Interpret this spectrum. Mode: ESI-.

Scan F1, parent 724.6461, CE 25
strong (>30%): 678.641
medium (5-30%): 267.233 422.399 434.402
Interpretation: The ion is C44H86NO6-. Likely class: Sphingolipids. Eluted at 13.2 min.
Annotated peaks: m/z 267.233 C17H31O2-; m/z 422.399 C27H52NO2-; m/z 678.641 C43H84NO4- (CH2O2 lost)

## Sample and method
Organism: Mus musculus
Mass spectrometer: Thermo Q Exactive Plus Orbitrap
Treatment: 24 h fasting, no NAC
Genotype: wild type
Material: liver
Method: negative mode, reversed phase C18
Run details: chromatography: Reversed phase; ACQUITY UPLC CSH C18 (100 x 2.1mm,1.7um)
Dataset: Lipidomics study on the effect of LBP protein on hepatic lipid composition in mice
